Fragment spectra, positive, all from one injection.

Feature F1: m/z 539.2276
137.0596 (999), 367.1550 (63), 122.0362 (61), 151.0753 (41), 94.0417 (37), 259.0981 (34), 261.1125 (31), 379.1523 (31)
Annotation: Fragment formulas: 367.1550 C22H23O5+, 151.0753 C9H11O2+, 137.0596 C8H9O2+. Likely formula C30H34O9 ([M+H]+, ion C30H35O9+). Energy setting: 27.5.
Ranked candidates for C30H34O9 [M+H]+: 6% COc1cc(CC(CO)c2cc(CC3COC(=O)C3Cc3ccc(O)c(OC)c3)cc(OC)c2O)ccc1O (in silico); 5% Spathulatol, COc1cc(C2Oc3c(OC)cc4c(c3C2CO)C(c2ccc(O)c(OC)c2)C(CO)C(CO)C4)ccc1O; 89% none of these

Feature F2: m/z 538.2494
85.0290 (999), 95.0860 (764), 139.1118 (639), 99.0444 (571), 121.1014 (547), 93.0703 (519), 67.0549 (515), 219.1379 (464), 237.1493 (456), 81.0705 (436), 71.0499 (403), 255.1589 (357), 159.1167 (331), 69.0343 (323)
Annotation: Main product ions: 95.0860 C7H11+, 85.0290 C4H5O2+. Likely formula C23H36O13 ([M+NH4]+, ion C23H40NO13+). Energy setting: 27.5.

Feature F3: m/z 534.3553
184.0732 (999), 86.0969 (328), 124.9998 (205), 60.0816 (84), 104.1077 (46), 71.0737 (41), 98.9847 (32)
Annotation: Fragments: 184.0732 C5H15NO4P+, 86.0969 C5H12N+. Lipid: LPC 19:2 (C27H52NO7P, [M+H]+). Double-bond position and branching are not determined. Energy setting: 27.5.

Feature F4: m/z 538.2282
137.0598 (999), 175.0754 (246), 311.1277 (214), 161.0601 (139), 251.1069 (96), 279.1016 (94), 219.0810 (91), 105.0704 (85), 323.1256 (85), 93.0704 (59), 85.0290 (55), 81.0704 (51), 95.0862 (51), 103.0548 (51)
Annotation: Peaks explained: 311.1277 C19H19O4+, 279.1016 C18H15O3+, 251.1069 C17H15O2+, 175.0754 C11H11O2+, 161.0601 C10H9O2+, 137.0598 C8H9O2+. Level 3: C26H32O11 | [M+NH4]+ | Dehydrodiconiferyl alcohol 4-O-beta-D-glucopyranoside or isomer | OC1C(CO)OC(Oc2ccc(C3Oc4c(OC)cc(C=CCO)cc4C3CO)cc2OC)C(O)C1O. (Phenylpropanoids and polyketides / 2-arylbenzofuran flavonoids). Energy setting: 27.5.

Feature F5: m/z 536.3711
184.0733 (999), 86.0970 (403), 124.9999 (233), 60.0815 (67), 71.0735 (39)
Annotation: Fragments: 184.0733 C5H15NO4P+, 86.0970 C5H12N+. lysophosphatidylcholine; LPC 19:1; C27H54NO7P; [M+H]+. Energy setting: 27.5.

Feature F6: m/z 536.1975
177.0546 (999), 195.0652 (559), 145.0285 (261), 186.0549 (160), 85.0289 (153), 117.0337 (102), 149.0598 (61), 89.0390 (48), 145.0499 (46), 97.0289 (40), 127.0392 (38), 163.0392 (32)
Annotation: Assigned ions: 195.0652 C10H11O4+, 177.0546 C10H9O3+, 145.0285 C9H5O2+. Likely formula C22H30O14 ([M+NH4]+, ion C22H34NO14+). Class: Organooxygen compounds. Energy setting: 27.5.
Ranked candidates for C22H30O14 [M+NH4]+: 7% COc1cc(C=CC(=O)O)ccc1OC1OC(COC2OC(CO)C(O)C(O)C2O)C(O)C(O)C1O (in silico); 4% COc1cc(C=CC(=O)O)ccc1OC1OC(CO)C(OC2OC(CO)C(O)C(O)C2O)C(O)C1O; 3% COc1cc(C=CC(=O)O)ccc1OC1OC(CO)C(O)C(O)C1OC1OC(CO)C(O)C(O)C1O (in silico); 86% none of these

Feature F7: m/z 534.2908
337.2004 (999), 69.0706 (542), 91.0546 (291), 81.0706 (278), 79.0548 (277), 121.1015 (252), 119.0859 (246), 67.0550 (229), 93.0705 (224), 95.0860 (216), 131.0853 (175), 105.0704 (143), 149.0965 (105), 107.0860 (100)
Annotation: Fragment formulas: 337.2004 C19H29O5+, 69.0706 C5H9+. Likely formula C25H40O11 ([M+NH4]+, ion C25H44NO11+). Energy setting: 27.5.

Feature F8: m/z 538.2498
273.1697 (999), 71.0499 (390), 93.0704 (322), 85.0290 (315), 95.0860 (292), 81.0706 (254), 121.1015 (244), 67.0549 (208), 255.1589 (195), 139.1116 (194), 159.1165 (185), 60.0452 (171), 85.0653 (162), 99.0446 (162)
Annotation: Fragments: 273.1697 C14H25O5+, 93.0704 C7H9+, 71.0499 C4H7O+. Likely formula C23H36O13 ([M+NH4]+, ion C23H40NO13+). Energy setting: 27.5.

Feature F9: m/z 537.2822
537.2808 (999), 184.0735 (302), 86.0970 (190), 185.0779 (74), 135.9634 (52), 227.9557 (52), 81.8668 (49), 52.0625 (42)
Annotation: Not annotated. Energy setting: 27.5.

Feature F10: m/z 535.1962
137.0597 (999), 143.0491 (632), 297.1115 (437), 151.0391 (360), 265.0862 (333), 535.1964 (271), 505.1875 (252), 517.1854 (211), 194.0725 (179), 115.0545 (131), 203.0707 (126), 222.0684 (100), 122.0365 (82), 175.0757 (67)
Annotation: Composition C30H31O9+; not identified further. Energy setting: 27.5.

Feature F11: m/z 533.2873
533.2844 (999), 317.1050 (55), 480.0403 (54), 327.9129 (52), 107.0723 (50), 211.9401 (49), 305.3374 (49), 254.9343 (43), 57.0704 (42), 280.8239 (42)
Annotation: Not annotated. Energy setting: 27.5.

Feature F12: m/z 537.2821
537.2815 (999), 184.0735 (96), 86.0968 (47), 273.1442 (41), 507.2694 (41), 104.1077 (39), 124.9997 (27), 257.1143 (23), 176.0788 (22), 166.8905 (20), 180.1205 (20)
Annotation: Unassigned. Energy setting: 27.5.

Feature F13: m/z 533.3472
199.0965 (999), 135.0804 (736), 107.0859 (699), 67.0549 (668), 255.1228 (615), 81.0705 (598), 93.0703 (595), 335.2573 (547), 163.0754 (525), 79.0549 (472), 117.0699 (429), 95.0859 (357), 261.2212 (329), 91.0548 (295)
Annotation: Main product ions: 255.1228 C13H19O5+, 199.0965 C10H15O4+, 135.0804 C9H11O+, 107.0859 C8H11+, 81.0705 C6H9+, 67.0549 C5H7+. Composition C31H49O7+; not identified further. Energy setting: 27.5.

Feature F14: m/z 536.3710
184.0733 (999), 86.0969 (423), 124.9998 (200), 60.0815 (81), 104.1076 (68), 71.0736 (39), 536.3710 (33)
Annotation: Main product ions: 184.0733 C5H15NO4P+, 124.9998 C2H6O4P+, 104.1076 C5H14NO+, 86.0969 C5H12N+, 60.0815 C3H10N+. LPC 19:1, C27H54NO7P, [M+H]+; lysophosphatidylcholine by its class-specific fragments. The chain is known only by its carbons and double bonds. Energy setting: 27.5.

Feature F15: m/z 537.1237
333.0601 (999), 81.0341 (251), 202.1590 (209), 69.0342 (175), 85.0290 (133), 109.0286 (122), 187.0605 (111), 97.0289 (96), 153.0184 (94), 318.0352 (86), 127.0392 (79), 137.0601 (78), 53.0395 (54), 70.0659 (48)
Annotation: Fragments: 333.0601 C16H13O8+, 81.0341 C5H5O+, 69.0342 C4H5O+. Likely formula C24H24O14 ([M+H]+, ion C24H25O14+). Class: Flavonoids. Energy setting: 27.5.
Ranked candidates for C24H24O14 [M+H]+: 13% Laricitrin 3-(6''-acetylglucoside), COc1cc(-c2oc3cc(O)cc(O)c3c(=O)c2OC2OC(COC(C)=O)C(O)C(O)C2O)cc(O)c1O; 4% COc1cc(-c2oc3cc(O)cc(O)c3c(=O)c2OC2OC(CO)C(O)C(O)C2OC(C)=O)cc(O)c1O (in silico); 83% none of these

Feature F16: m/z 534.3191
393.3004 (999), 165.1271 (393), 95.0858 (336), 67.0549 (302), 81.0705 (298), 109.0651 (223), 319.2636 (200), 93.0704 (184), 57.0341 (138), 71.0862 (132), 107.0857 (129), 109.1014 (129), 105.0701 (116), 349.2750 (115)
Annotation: Main product ions: 393.3004 C24H41O4+, 165.1271 C11H17O+, 109.0651 C7H9O+, 95.0858 C7H11+, 81.0705 C6H9+, 67.0549 C5H7+. Composition C26H49NO8P+; not identified further. Class: Glycerophospholipids. Energy setting: 27.5.

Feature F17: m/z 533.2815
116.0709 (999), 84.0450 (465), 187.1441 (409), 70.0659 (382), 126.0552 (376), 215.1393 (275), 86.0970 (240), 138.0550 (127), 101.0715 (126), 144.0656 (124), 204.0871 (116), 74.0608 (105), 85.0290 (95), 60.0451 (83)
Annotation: Assigned ions: 187.1441 C9H19N2O2+, 116.0709 C5H10NO2+, 84.0450 C4H6NO+, 70.0659 C4H8N+. Likely formula C23H40N4O10 ([M+H]+, ion C23H41N4O10+). Class: Carboxylic acids and derivatives. Energy setting: 27.5.

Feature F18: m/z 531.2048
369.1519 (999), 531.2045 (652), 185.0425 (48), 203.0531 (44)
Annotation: Assigned ions: 369.1519 C16H26NaO8+, 185.0425 C6H10NaO5+. Likely formula C22H36O13 ([M+Na]+, ion C22H36NaO13+). Energy setting: 27.5.

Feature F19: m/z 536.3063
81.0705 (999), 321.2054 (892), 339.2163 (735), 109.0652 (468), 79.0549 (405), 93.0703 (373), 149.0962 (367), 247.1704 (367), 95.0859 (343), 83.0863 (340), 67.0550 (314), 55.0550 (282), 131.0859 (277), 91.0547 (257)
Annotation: Assigned ions: 339.2163 C19H31O5+, 109.0652 C7H9O+, 81.0705 C6H9+. Likely formula C25H42O11 ([M+NH4]+, ion C25H46NO11+). Energy setting: 27.5.

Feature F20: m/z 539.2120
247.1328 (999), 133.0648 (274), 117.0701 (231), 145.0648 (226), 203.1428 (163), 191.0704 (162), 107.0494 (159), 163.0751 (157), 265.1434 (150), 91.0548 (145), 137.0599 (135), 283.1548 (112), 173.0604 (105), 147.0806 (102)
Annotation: Peaks explained: 247.1328 C15H19O3+, 133.0648 C9H9O+, 117.0701 C9H9+. Composition C26H35O12+; not identified further. Energy setting: 27.5.
Ranked candidates for C26H34O12 [M+H]+: 5% C=C(CCC12OC(C(=O)O)C(O)(C(=O)O)C(C(=O)O)(O1)C(O)C2O)C(OC(C)C)C(C)Cc1ccccc1; 5% C=C(CCC12OC(C(=O)O)C(O)(C(=O)O)C(C(=O)O)(O1)C(O)C2O)C(OCCC)C(C)Cc1ccccc1; 90% none of these

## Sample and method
Source given for the study: Ginkgo biloba
Acquired on: Q Exactive
Project: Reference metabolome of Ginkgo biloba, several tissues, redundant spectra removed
